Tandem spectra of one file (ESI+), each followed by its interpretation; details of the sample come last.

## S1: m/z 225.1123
minor [below 15%]: 83.086 [C6H11+ (loss of C6H6O4)]	93.070 [C7H9+ (loss of C5H8O4)]	97.101 [C7H13+ (loss of C5H4O4)]	99.044 [C5H7O2+ (loss of C7H10O2)]	105.070 [C8H9+ (loss of C4H8O4)]	107.086 [C8H11+ (loss of C4H6O4)]	109.065 [C7H9O+ (loss of C5H8O3)]	109.101 [C8H13+ (loss of C4H4O4)]	119.086 [C9H11+ (loss of C3H6O4)]	121.101 [C9H13+ (loss of C3H4O4)]	125.060 [C7H9O2+ (loss of C5H8O2)]	133.101 [C10H13+ (loss of C2H4O4)]	137.060 [C8H9O2+ (loss of C4H8O2)]	147.117 [C11H15+ (loss of CH2O4)]	149.097 [C10H13O+ (loss of C2H4O3)]	151.076 [C9H11O2+ (loss of C3H6O2)]	163.112 [C11H15O+ (loss of CH2O3)]	167.106 [C10H15O2+ (loss of C2H2O2)]	179.143	189.127	193.007	207.032. major [above 15% of base peak]: 85.029 [C4H5O2+ (loss of C8H12O2)]	95.086 [C7H11+ (loss of C5H6O4)]	123.081 [C8H11O+ (loss of C4H6O3)]	123.117 [C9H15+ (loss of C3H2O4)]	129.018 [C5H5O4+ (loss of C7H12)]	137.096 [C9H13O+ (loss of C3H4O3)]	147.080 [C10H11O+ (loss of C2H6O3)]	161.096 [C11H13O+ (loss of CH2O2 + H2O)]	165.091 [C10H13O2+ (loss of C2H4O2)]	179.107 [C11H15O2+ (loss of CH2O2)]	189.091 [C12H13O2+ (loss of 2 H2O)]	207.102 [C12H15O3+ (loss of H2O)]	207.138	225.113 [C12H17O4+ precursor].
Annotation: Composition C12H17O4+; not identified further. Estimated probability 1.00. Elutes at 353 s.

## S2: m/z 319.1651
minor [below 15%]: 111.044	122.060	124.076	150.055 [C8H8NO2+ (loss of C9H15NO2)]	184.097 [C9H14NO3+ (loss of C8H9NO)]	287.139 [C16H19N2O3+ (loss of CH4O)]	291.195. major [above 15% of base peak]: 136.076 [C8H10NO+ (loss of C9H13NO3)]	152.071 [C8H10NO2+ (loss of C9H13NO2)]	164.071 [C9H10NO2+ (loss of C8H13NO2)]	196.097 [C10H14NO3+ (loss of C7H9NO)].
Annotation: Ion C17H23N2O4+, likely [M+H]+ of C17H22N2O4; structure open. Estimated probability 0.92. Elutes at 352 s.

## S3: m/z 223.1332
minor [below 15%]: 81.070 [C6H9+ (loss of C7H10O3)]	93.070 [C7H9+ (loss of C6H10O3)]	95.049 [C6H7O+ (loss of C7H12O2)]	95.086 [C7H11+ (loss of C6H8O3)]	97.065 [C6H9O+ (loss of C7H10O2)]	105.070 [C8H9+ (loss of C5H10O3)]	107.086 [C8H11+ (loss of C5H8O3)]	109.065 [C7H9O+ (loss of C6H10O2)]	109.101 [C8H13+ (loss of C5H6O3)]	111.044 [C6H7O2+ (loss of C7H12O)]	119.086 [C9H11+ (loss of C4H8O3)]	121.065 [C8H9O+ (loss of C5H10O2)]	121.101 [C9H13+ (loss of C4H6O3)]	123.081 [C8H11O+ (loss of C5H8O2)]	125.060 [C7H9O2+ (loss of C6H10O)]	135.081 [C9H11O+ (loss of C4H8O2)]	135.117 [C10H15+ (loss of C3H4O3)]	137.060 [C8H9O2+ (loss of C5H10O)]	137.096 [C9H13O+ (loss of C4H6O2)]	141.055 [C7H9O3+ (loss of C6H10)]	145.101 [C11H13+ (loss of C2H6O3)]	149.060 [C9H9O2+ (loss of C4H10O)]	149.096 [C10H13O+ (loss of C3H6O2)]	159.117 [C12H15+ (loss of CH2O2 + H2O)]	163.076 [C10H11O2+ (loss of C3H8O)]	165.091 [C10H13O2+ (loss of C3H6O)]	177.128 [C12H17O+ (loss of CH2O2)]	181.122 [C11H17O2+ (loss of C2H2O)]	187.112 [C13H15O+ (loss of 2 H2O)]	205.123 [C13H17O2+ (loss of H2O)]. major [above 15% of base peak]: 85.029 [C4H5O2+ (loss of C9H14O)]	139.112 [C9H15O+ (loss of C4H4O2)]	163.112 [C11H15O+ (loss of C2H4O2)]	167.070 [C9H11O3+ (loss of C4H8)]	205.007	223.133 [C13H19O3+ precursor].
Annotation: Composition C13H19O3+; not identified further. Estimated probability 0.99. Elutes at 355 s.

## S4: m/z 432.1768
minor [below 15%]: 99.056 [C4H7N2O+]	137.083 [C8H11NO+•]	148.076 [C9H10NO+]	175.087 [C10H11N2O+]	178.087 [C10H12NO2+]	187.087 [C11H11N2O+]	201.066 [C11H9N2O2+]	211.124 [C14H15N2+]	215.082 [C12H11N2O2+]	234.100 [C12H14N2O3+•]	236.107 [C16H14NO+ (loss of C5H12N2O6)]	280.108 [C16H14N3O2+ (loss of C5H12O5)]	281.127 [C14H19NO5+•]	296.139 [C17H18N3O2+ (loss of C4H8O5)]	306.124 [C18H16N3O2+ (loss of C3H10O5)]	386.170 [C20H24N3O5+ (loss of CH2O2)]	414.164. major [above 15% of base peak]: 94.065 [C6H8N+]	122.060 [C7H8NO+]	136.076 [C8H10NO+]	160.076 [C10H10NO+]	189.103 [C11H13N2O+]	208.097 [C11H14NO3+]	217.097 [C12H13N2O2+]	248.116 [C13H16N2O3+•]	249.124 [C13H17N2O3+ (loss of C8H9NO4)]	310.155 [C18H20N3O2+ (loss of C3H6O5)]	324.134 [C18H18N3O3+ (loss of C3H8O4)]	338.150 [C19H20N3O3+ (loss of C2H6O4)]	355.153	356.161 [C19H22N3O4+ (loss of C2H4O3)]	370.176 [C20H24N3O4+ (loss of CH2O3)]	372.154 [C19H22N3O5+ (loss of C2H4O2)]	382.141 [C20H20N3O5+ (loss of CH6O2)]	400.151 [C20H22N3O6+ (loss of CH4O)]	432.177 [C21H26N3O7+ precursor].
Annotation: Composition C21H26N3O7+; not identified further. Estimated probability 0.95. Elutes at 352 s.

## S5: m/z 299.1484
minor [below 15%]: 83.049 [C5H7O+]	83.086 [C6H11+]	93.070 [C7H9+]	109.065 [C7H9O+ (loss of C8H14O5)]	111.080 [C7H11O+ (loss of C8H12O5)]	119.086 [C9H11+ (loss of C6H12O6)]	123.044 [C7H7O2+ (loss of C8H16O4)]	123.081	133.101 [C10H13+ (loss of C5H10O6)]	135.081 [C9H11O+ (loss of C6H12O5)]	175.112 [C12H15O+ (loss of C3H8O5)]	193.123 [C12H17O2+ (loss of C3H6O4)]	211.133 [C12H19O3+ (loss of C3H4O3)]	299.147 [C15H23O6+ precursor]. major [above 15% of base peak]: 85.029 [C4H5O2+]	95.086 [C7H11+]	97.065 [C6H9O+]	107.086 [C8H11+ (loss of C7H12O6)]	109.101 [C8H13+ (loss of C7H10O6)]	111.044 [C6H7O2+ (loss of C9H16O4)]	113.096 [C7H13O+ (loss of C8H10O5)]	121.065 [C8H9O+ (loss of C7H14O5)]	125.096 [C8H13O+ (loss of C7H10O5)]	137.096 [C9H13O+ (loss of C6H10O5)]	139.075 [C8H11O2+ (loss of C7H12O4)]	151.112 [C10H15O+ (loss of C5H8O5)]	153.091 [C9H13O2+ (loss of C6H10O4)]	155.107 [C9H15O2+ (loss of C6H8O4)]	161.096 [C11H13O+ (loss of C4H10O5)]	163.076 [C10H11O2+ (loss of C5H12O4)]	179.107 [C11H15O2+ (loss of C4H8O4)]	181.086 [C10H13O3+ (loss of C5H10O3)]	197.117 [C11H17O3+ (loss of C4H6O3)]	203.107 [C13H15O2+ (loss of C2H8O4)]	221.118 [C13H17O3+ (loss of C2H6O3)]	239.128 [C13H19O4+ (loss of C2H4O2)].
Annotation: Ion C15H23O6+, likely [M+H]+ of C15H22O6; structure open. Estimated probability 0.92. Elutes at 358 s.

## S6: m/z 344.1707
minor [below 15%]: 81.070	83.086	95.086	97.101 [C7H13+]	107.086 [C8H11+]	113.023	121.101	123.080 [C8H11O+]	125.096 [C8H13O+]	129.018 [C5H5O4+]	137.096	147.080	161.096	167.070	179.107	189.091 [C12H13O2+ (loss of C4H13NO5)]	231.102 [C14H15O3+ (loss of C2H11NO4)]	249.112 [C14H17O4+ (loss of C2H9NO3)]	267.123 [C14H19O5+ (loss of C2H7NO2)]. major [above 15% of base peak]: 165.091 [C10H13O2+ (loss of C6H13NO5)]	207.102 [C12H15O3+ (loss of C4H11NO4)]	225.113 [C12H17O4+ (loss of C4H9NO3)].
Annotation: Ion C16H26NO7+, likely [M+NH4]+ of C16H22O7; structure open. Estimated probability 0.99. Elutes at 354 s.

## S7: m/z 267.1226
minor [below 15%]: 81.070 [C6H9+ (loss of C8H10O5)]	83.049 [C5H7O+ (loss of C9H12O4)]	93.070 [C7H9+ (loss of C7H10O5)]	95.086 [C7H11+ (loss of C7H8O5)]	97.101 [C7H13+ (loss of C7H6O5)]	105.070 [C8H9+ (loss of C6H10O5)]	113.023 [C5H5O3+ (loss of C9H14O2)]	119.085 [C9H11+ (loss of C5H8O5)]	121.101 [C9H13+ (loss of C5H6O5)]	133.101 [C10H13+ (loss of C4H6O5)]	137.096 [C9H13O+ (loss of C5H6O4)]	147.080 [C10H11O+ (loss of C4H8O4)]	149.060 [C9H9O2+ (loss of C5H10O3)]	161.096 [C11H13O+ (loss of C3H6O4)]	167.070 [C9H11O3+ (loss of C5H8O2)]	179.107 [C11H15O2+ (loss of C3H4O3)]	185.133	231.137	249.112 [C14H17O4+ (loss of H2O)]	267.121 [C14H19O5+ precursor]. major [above 15% of base peak]: 107.086 [C8H11+ (loss of C6H8O5)]	123.080 [C8H11O+ (loss of C6H8O4)]	125.096 [C8H13O+ (loss of C6H6O4)]	129.018 [C5H5O4+ (loss of C9H14O)]	145.101 [C11H13+ (loss of C3H6O5)]	163.112 [C11H15O+ (loss of C3H4O4)]	165.091 [C10H13O2+ (loss of C4H6O3)]	189.091 [C12H13O2+ (loss of C2H6O3)]	189.127 [C13H17O+ (loss of CH2O4)]	203.143	207.102 [C12H15O3+ (loss of C2H4O2)]	207.137	221.154	225.112 [C12H17O4+ (loss of C2H2O)]	231.102 [C14H15O3+ (loss of 2 H2O)]	249.149.
Annotation: Composition C14H19O5+; not identified further. Estimated probability 1.00. Elutes at 353 s.

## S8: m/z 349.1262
minor [below 15%]: 88.076	106.086	107.084	125.096	129.018	135.005	149.094	165.091 [C10H13O2+ (loss of C6H9NaO5)]	189.091	207.102 [C12H15O3+ (loss of C4H7NaO4)]	225.112 [C12H17O4+ (loss of C4H5NaO3)]	233.115 [C12H18NaO3+ (loss of C4H4O4)]	247.094 [C12H16NaO4+ (loss of C4H6O3)]	261.110 [C13H18NaO4+ (loss of C3H4O3)]	307.115 [C14H20NaO6+ (loss of C2H2O)]	313.256	331.268. major [above 15% of base peak]: 289.104 [C14H18NaO5+ (loss of C2H4O2)]	321.131 [C15H22NaO6+ (loss of CO)]	349.126 [C16H22NaO7+ precursor].
Annotation: Ion C16H22NaO7+, likely [M+Na]+ of C16H22O7; structure open. Estimated probability 0.98. Elutes at 352 s.

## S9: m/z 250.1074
minor [below 15%]: 75.044 [C3H7O2+ (loss of C10H9NO2)]	101.060 [C5H9O2+ (loss of C8H7NO2)]	132.045	148.075	158.060 [C10H8NO+ (loss of C3H8O3)]	172.076 [C11H10NO+ (loss of C2H6O3)]	173.084	174.091 [C11H12NO+ (loss of C2H4O3)]	176.071 [C10H10NO2+ (loss of C3H6O2)]	204.102 [C12H14NO2+ (loss of CH2O2)]	218.081 [C12H12NO3+ (loss of CH4O)]	232.132. major [above 15% of base peak]: 130.065 [C9H8N+ (loss of C4H8O4)]	144.081 [C10H10N+ (loss of C3H6O4)]	190.086 [C11H12NO2+ (loss of C2H4O2)].
Annotation: Ion C13H16NO4+, likely [M+H]+ of C13H15NO4; structure open. Class: Indoles and derivatives. Estimated probability 0.87. Elutes at 350 s.

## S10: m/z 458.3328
minor [below 15%]: 75.044 [C3H7O2+]	87.044 [C4H7O2+]	87.081	99.081 [C6H11O+]	101.096 [C6H13O+]	107.070	115.075 [C6H11O2+]	117.055 [C5H9O3+]	131.070 [C6H11O3+]	140.068	145.086	173.117 [C9H17O3+]	175.133 [C9H19O3+]	191.128 [C9H19O4+]	207.114	208.116	219.159 [C11H23O4+]	223.155 [C10H23O5+]	249.170 [C12H25O5+]	263.185	325.222 [C15H33O7+ (loss of C6H15NO2)]	383.265 [C18H39O8+ (loss of C3H9NO)]	390.264	447.349	448.354. major [above 15% of base peak]: 89.060 [C4H9O2+]	101.060 [C5H9O2+]	103.075 [C5H11O2+]	117.091 [C6H13O2+]	133.086 [C6H13O3+]	147.102 [C7H15O3+]	161.117 [C8H17O3+]	205.144 [C10H21O4+]	441.306 [C21H45O9+ (loss of NH3)].
Annotation: Ion C21H48NO9+, likely [M+NH4]+ of C21H44O9; structure open. Class: Organooxygen compounds. Estimated probability 0.92. Elutes at 351 s.

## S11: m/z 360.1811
minor [below 15%]: 105.070	133.101 [C10H13+]	140.071 [C7H10NO2+]	166.050 [C8H8NO3+ (loss of C12H18O2)]	258.149. major [above 15% of base peak]: 161.096 [C11H13O+ (loss of C9H13NO4)]	300.159 [C18H22NO3+ (loss of C2H4O2)]	360.181 [C20H26NO5+ precursor].
Annotation: Composition C20H26NO5+; not identified further. Estimated probability 0.98. Elutes at 351 s.

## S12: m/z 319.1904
minor [below 15%]: 81.070	83.049	95.049	107.085 [C8H11+]	119.086 [C9H11+]	133.101 [C10H13+ (loss of C9H14O4)]	135.080 [C9H11O+ (loss of C10H16O3)]	139.075 [C8H11O2+ (loss of C11H16O2)]	143.086 [C11H11+ (loss of C8H16O4)]	151.075 [C9H11O2+ (loss of C10H16O2)]	157.101 [C12H13+ (loss of C7H14O4)]	159.080	159.117 [C12H15+ (loss of C7H12O4)]	161.096 [C11H13O+ (loss of C8H14O3)]	164.070	171.117 [C13H15+ (loss of C6H12O4)]	175.112 [C12H15O+ (loss of C7H12O3)]	189.128 [C13H17O+ (loss of C6H10O3)]	199.148	203.106 [C13H15O2+ (loss of C6H12O2)]	207.138 [C13H19O2+ (loss of C6H8O2)]	209.153 [C13H21O2+ (loss of C6H6O2)]	227.143 [C16H19O+ (loss of C3H8O3)]	231.101 [C14H15O3+ (loss of C5H12O)]	231.174 [C16H23O+ (loss of C3H4O3)]	235.135	241.159 [C17H21O+ (loss of C2H6O3)]	259.169 [C17H23O2+ (loss of C2H4O2)]	269.153 [C18H21O2+ (loss of CH6O2)]	273.185 [C18H25O2+ (loss of CH2O2)]	301.109	301.143	301.179 [C19H25O3+ (loss of H2O)]. major [above 15% of base peak]: 111.044 [C6H7O2+]	291.195 [C18H27O3+ (loss of CO)]	319.190 [C19H27O4+ precursor].
Annotation: Composition C19H27O4+; not identified further. Estimated probability 0.99. Elutes at 349 s.

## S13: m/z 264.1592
minor [below 15%]: 81.070 [C6H9+ (loss of C9H13NO3)]	94.029 [C5H4NO+ (loss of C10H18O2)]	95.049 [C6H7O+ (loss of C9H15NO2)]	97.065 [C6H9O+ (loss of C9H13NO2)]	109.101 [C8H13+ (loss of C7H9NO3)]	120.081 [C8H10N+ (loss of C7H12O3)]	133.101 [C10H13+ (loss of C5H9NO3)]	134.096 [C9H12N+ (loss of C6H10O3)]	139.075 [C8H11O2+ (loss of C7H11NO)]	144.081 [C10H10N+ (loss of C5H12O3)]	147.068	160.076 [C10H10NO+ (loss of C5H12O2)]	161.084	161.096 [C11H13O+ (loss of C4H9NO2)]	166.086 [C9H12NO2+ (loss of C6H10O)]	177.128 [C12H17O+ (loss of C3H5NO2)]	178.086 [C10H12NO2+ (loss of C5H10O)]	186.128 [C13H16N+ (loss of C2H6O3)]	188.107 [C12H14NO+ (loss of C3H8O2)]	191.094	195.138 [C12H19O2+ (loss of C3H3NO)]	204.138 [C13H18NO+ (loss of C2H4O2)]	213.130	214.122 [C14H16NO+ (loss of CH6O2)]	229.146. major [above 15% of base peak]: 112.039 [C5H6NO2+ (loss of C10H16O)]	148.076 [C9H10NO+ (loss of C6H12O2)]	153.128 [C10H17O+ (loss of C5H5NO2)]	162.091 [C10H12NO+ (loss of C5H10O2)]	190.086 [C11H12NO2+ (loss of C4H10O)]	208.097 [C11H14NO3+ (loss of C4H8)]	228.138 [C15H18NO+ (loss of 2 H2O)]	232.133 [C14H18NO2+ (loss of CH4O)]	246.149 [C15H20NO2+ (loss of H2O)]	247.157 [C15H21NO2+•]	264.159 [C15H22NO3+ precursor].
Annotation: Composition C15H22NO3+; not identified further. Estimated probability 1.00. Elutes at 353 s.

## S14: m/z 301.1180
minor [below 15%]: 81.070 [C6H9+]	93.070	95.049 [C6H7O+]	97.065	97.101	107.086 [C8H11+ (loss of C8H6N2O4)]	109.065	111.044	113.060 [C6H9O2+ (loss of C10H8N2O2)]	123.081 [C8H11O+ (loss of C8H6N2O3)]	125.060	125.096 [C8H13O+ (loss of C8H4N2O3)]	133.102	137.060	152.071	157.102	212.093 [C10H14NO4+ (loss of C6H3N)]	213.104	219.140	227.119 [C14H15N2O+ (loss of C2H2O3)]	229.121	237.149	240.089 [C14H12N2O2+•]	241.159	245.118	265.144	283.073	283.152. major [above 15% of base peak]: 226.074 [C13H10N2O2+•]	229.098 [C13H13N2O2+ (loss of C3H4O2)]	241.050 [C14H9O4+ (loss of C2H8N2)]	241.097 [C14H13N2O2+ (loss of C2H4O2)]	255.113 [C15H15N2O2+ (loss of CH2O2)]	269.129	283.107 [C16H15N2O3+ (loss of H2O)].
Annotation: Composition C16H17N2O4+; not identified further. Estimated probability 0.99. Elutes at 348 s.

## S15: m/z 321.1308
minor [below 15%]: 85.029 [C4H5O2+]	95.086 [C7H11+]	97.065 [C6H9O+]	107.086	109.065	113.096	121.065	125.096 [C8H13O+ (loss of C7H9NaO5)]	137.096 [C9H13O+ (loss of C6H9NaO5)]	139.075	149.094	153.091	155.107	161.096	163.075	179.107 [C11H15O2+ (loss of C4H7NaO4)]	197.117	203.107	221.118	239.127. major [above 15% of base peak]: 233.115 [C12H18NaO3+ (loss of C3H4O3)]	261.110 [C13H18NaO4+ (loss of C2H4O2)]	321.131 [C15H22NaO6+ precursor].
Annotation: Ion C15H22NaO6+, likely [M+Na]+ of C15H22O6; structure open. Estimated probability 0.94. Elutes at 357 s.

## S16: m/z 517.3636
minor [below 15%]: 91.054 [C7H7+]	93.070	95.049	96.081	97.065	103.039	107.086	108.081	114.091	115.076 [C6H11O2+]	121.101	122.097	129.070	131.086	133.101 [C10H13+]	135.081	140.107	141.091	163.112	168.139	178.123 [C11H16NO+]	196.134 [C11H18NO2+]	300.232 [C20H30NO+]. major [above 15% of base peak]: 79.055 [C6H7+]	105.070 [C8H9+]	182.118 [C10H16NO2+]	318.244 [C20H32NO2+ (loss of C10H17NO3)]	336.254 [C20H34NO3+ (loss of C10H15NO2)]	517.365 [C30H49N2O5+ precursor].
Annotation: Composition C30H49N2O5+; not identified further. Estimated probability 0.99. Elutes at 355 s.

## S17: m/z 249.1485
minor [below 15%]: 95.086 [C7H11+ (loss of C8H10O3)]	105.070 [C8H9+ (loss of C7H12O3)]	107.086 [C8H11+ (loss of C7H10O3)]	111.080 [C7H11O+ (loss of C8H10O2)]	115.075 [C6H11O2+ (loss of C9H10O)]	121.065 [C8H9O+ (loss of C7H12O2)]	123.080 [C8H11O+ (loss of C7H10O2)]	133.065 [C9H9O+ (loss of C6H12O2)]	133.101 [C10H13+ (loss of C5H8O3)]	137.060 [C8H9O2+ (loss of C7H12O)]	143.086 [C11H11+ (loss of C4H10O3)]	149.096 [C10H13O+ (loss of C5H8O2)]	151.076 [C9H11O2+ (loss of C6H10O)]	157.101 [C12H13+ (loss of C3H8O3)]	161.096 [C11H13O+ (loss of C4H8O2)]	161.132 [C12H17+ (loss of C3H4O3)]	171.117 [C13H15+ (loss of C2H6O3)]	175.075 [C11H11O2+ (loss of C4H10O)]	185.132 [C14H17+ (loss of CH2O2 + H2O)]	191.107 [C12H15O2+ (loss of C3H6O)]	207.138 [C13H19O2+ (loss of C2H2O)]	231.102. major [above 15% of base peak]: 95.049 [C6H7O+ (loss of C9H14O2)]	111.044 [C6H7O2+ (loss of C9H14O)]	119.086 [C9H11+ (loss of C6H10O3)]	121.102 [C9H13+ (loss of C6H8O3)]	145.101 [C11H13+ (loss of C4H8O3)]	147.081 [C10H11O+ (loss of C5H10O2)]	163.112 [C11H15O+ (loss of C4H6O2)]	189.092	189.128 [C13H17O+ (loss of C2H4O2)]	193.086 [C11H13O3+ (loss of C4H8)]	203.143 [C14H19O+ (loss of CH2O2)]	213.127 [C15H17O+ (loss of 2 H2O)]	231.138 [C15H19O2+ (loss of H2O)]	249.148 [C15H21O3+ precursor].
Annotation: Composition C15H21O3+; not identified further. Estimated probability 1.00. Elutes at 355 s.

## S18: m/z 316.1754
minor [below 15%]: 83.049	93.070	109.065 [C7H9O+]	109.101 [C8H13+]	111.044 [C6H7O2+]	111.080 [C7H11O+]	113.096 [C7H13O+]	119.086	121.065 [C8H9O+ (loss of C7H17NO5)]	123.044 [C7H7O2+ (loss of C8H19NO4)]	133.101	135.080 [C9H11O+ (loss of C6H15NO5)]	139.075 [C8H11O2+ (loss of C7H15NO4)]	151.112 [C10H15O+ (loss of C5H11NO5)]	153.091 [C9H13O2+ (loss of C6H13NO4)]	175.112	181.086 [C10H13O3+ (loss of C5H13NO3)]	193.123 [C12H17O2+ (loss of C3H9NO4)]	203.107 [C13H15O2+ (loss of C2H11NO4)]	211.133. major [above 15% of base peak]: 85.029 [C4H5O2+]	95.086 [C7H11+]	97.065 [C6H9O+]	107.086 [C8H11+]	125.096 [C8H13O+ (loss of C7H13NO5)]	137.096 [C9H13O+ (loss of C6H13NO5)]	155.107 [C9H15O2+ (loss of C6H11NO4)]	161.096 [C11H13O+ (loss of C4H13NO5)]	163.076 [C10H11O2+ (loss of C5H15NO4)]	179.107 [C11H15O2+ (loss of C4H11NO4)]	197.117 [C11H17O3+ (loss of C4H9NO3)]	221.118 [C13H17O3+ (loss of C2H9NO3)]	239.128 [C13H19O4+ (loss of C2H7NO2)].
Annotation: Ion C15H26NO6+, likely [M+NH4]+ of C15H22O6; structure open. Estimated probability 0.99. Elutes at 358 s.

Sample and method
Species: Pseudo-nitzschia hasleana
Mass spectrometer: Q-Exactive
Material: culture dissolved organic matter
Extract: unfiltered
Dataset: Pseudonitzschia Metabolomes
